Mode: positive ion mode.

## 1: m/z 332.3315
strong (>30%): 91.0540 [C7H7+] 240.2685 [C16H34N+] 332.3318 [precursor]
medium (5-30%): 92.0578 119.0848 [C9H11+] 241.2713
Annotation: Ion formula C23H42N+; adduct and structure open. Class: Benzene and substituted derivatives. Retention 455 s.

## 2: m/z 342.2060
strong (>30%): 131.0489 [C9H7O+] 135.0432 [C8H7O2+]
medium (5-30%): 86.0962 [C5H12N+] 103.0540 [C8H7+] 112.0756 [C6H10NO+] 132.0502 161.0600 [C10H9O2+] 215.1060 [C14H15O2+] 229.1210 [C15H17O2+] 342.2083 [precursor]
Annotation: Ion formula C21H28NO3+; adduct and structure open. Class: Benzodioxoles. Retention 429 s.

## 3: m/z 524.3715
strong (>30%): 184.0734 [C5H15NO4P+]
medium (5-30%): 86.0961 [C5H12N+] 104.1058 [C5H14NO+] 124.9986 [C2H6O4P+] 185.0731 524.3725 [precursor]
weak (<5%): 258.1096 [C8H21NO6P+] 507.3576
Annotation: Fragments are those of a lysophosphatidylcholine. Mass fits LPC 18:0, C26H54NO7P, as [M+H]+. Branching and the place of the chain on the backbone are not determined. Retention 461 s.

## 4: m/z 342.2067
strong (>30%): 135.0436 [C8H7O2+] 342.2061 [precursor]
medium (5-30%): 112.0752 [C6H10NO+ from *C(=O)N1CCCCC1] 131.0493 [C9H7O+] 136.0475 138.0900 [C8H12NO+ from *C=CC(=O)N1CCCCC1] 161.0600 [C10H9O2+ from *CC=Cc1ccc2c(c1)OCO2] 199.1107 [C14H15O+] 220.1693 [C14H22NO+ from *C=CCCCCC=CC(=O)N1CCCCC1] 229.1224 [C15H17O2+ from *C=CCCCCC=Cc1ccc2c(c1)OCO2]
Annotation: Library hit: Pipernonaline; C21H27NO3; [M+H]+; O=C(C=CCCCCC=Cc1ccc2c(c1)OCO2)N1CCCCC1. Regioisomers cannot be ruled out by MS2. Retention 431 s.

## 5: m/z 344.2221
strong (>30%): 135.0435 [C8H7O2+]
medium (5-30%): 86.0960 [C5H12N+ from *N1CCCCC1] 112.0753 [C6H10NO+ from *C(=O)N1CCCCC1] 136.0469 222.1853 [C14H24NO+ from *C=CCCCCCCC(=O)N1CCCCC1] 344.2219 [precursor]
weak (<5%): 154.1224 [C9H16NO+ from *CCCC(=O)N1CCCCC1]
Annotation: Piperolein B, C21H29NO3, [M+H]+, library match (level 2). SMILES C(=Cc1ccc2c(c1)OCO2)CCCCCCC(=O)N1CCCCC1 Isomers are not excluded. Retention 444 s.

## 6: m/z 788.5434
strong (>30%): 184.0739 603.5364 604.5400
medium (5-30%): 341.3044 [C21H41O3+] 601.5128 605.5452
weak (<5%): 109.1014 [C8H13+] 137.1362 151.1485 [C11H19+] 604.4636
Annotation: PS 36:2, C42H78NO10P, [M+H]+; phosphatidylserine by its class-specific fragments. Retention 494 s.

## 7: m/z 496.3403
strong (>30%): 184.0733 [C5H15NO4P+]
medium (5-30%): 104.1066 [C5H14NO+] 124.9992 [C2H6O4P+] 185.0767 313.2735 [C19H37O3+] 496.3391 [precursor]
weak (<5%): 86.0962 478.3281 [C24H49NO6P+]
Annotation: Lipid: LPC 16:0 (C24H50NO7P, [M+H]+). Branching and the place of the chain on the backbone are not determined. Retention 423 s.

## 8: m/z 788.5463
strong (>30%): 184.0723 603.5343 [C39H71O4+] 604.5402
medium (5-30%): 109.1025 123.1168 [C9H15+] 185.0794 [C9H13O4+] 341.3067 350.2685 [C21H36NO3+] 605.5300
Annotation: Lipid: PS 36:2 (C42H78NO10P, [M+H]+). Retention 497 s.

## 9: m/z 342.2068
strong (>30%): 131.0490 [C9H7O+] 135.0438 [C8H7O2+]
medium (5-30%): 103.0536 [C8H7+] 112.0753 [C6H10NO+] 132.0505 161.0589 [C10H9O2+] 181.1467 187.0779 342.2071 [precursor]
weak (<5%): 215.1080
Annotation: Ion formula C21H28NO3+; adduct and structure open. Retention 427 s.

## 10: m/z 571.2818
strong (>30%): 112.0749 [C6H10NO+] 201.0561 286.1446 [C20H18N2+•]
medium (5-30%): 175.0380 [C10H7O3+] 260.1273 [C15H18NO3+] 287.1467 458.2005 459.2018 486.1878 [C29H28NO6+] 571.2734 [precursor]
Annotation: Ion formula C34H39N2O6+; adduct and structure open. Class: Benzodioxoles. Retention 425 s.

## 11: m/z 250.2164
strong (>30%): 250.2173 [precursor]
medium (5-30%): 67.0547 [C5H7+] 98.0602 [C5H8NO+] 110.0964 [C7H12N+] 124.0737 136.0721 139.0986 150.0913 [C9H12NO+] 222.2209 [C15H28N+]
Annotation: Ion formula C16H28NO+; adduct and structure open. Retention 449 s.

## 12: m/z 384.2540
strong (>30%): 135.0435 [C8H7O2+]
medium (5-30%): 131.0485 [C9H7O+] 136.0455 149.0545 161.0585 [C10H9O2+] 384.2555 [precursor]
weak (<5%): 103.0529 123.0421
Annotation: [M+H]+ of guineensine (C24H33NO3); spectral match. CC(C)CNC(=O)C=CC=CCCCCCCC=Cc1ccc2c(c1)OCO2 Chain isomers are possible. Retention 482 s.

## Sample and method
Source given for the study: food metagenome
Acquired on: maXis
Material: food
Method: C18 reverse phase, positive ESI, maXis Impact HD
Extract: ethanol-water
Study: GFOP - Food - Plate1-26;28
Keywords: Food, Global FoodOmics, GFOP, Beverage
Accession: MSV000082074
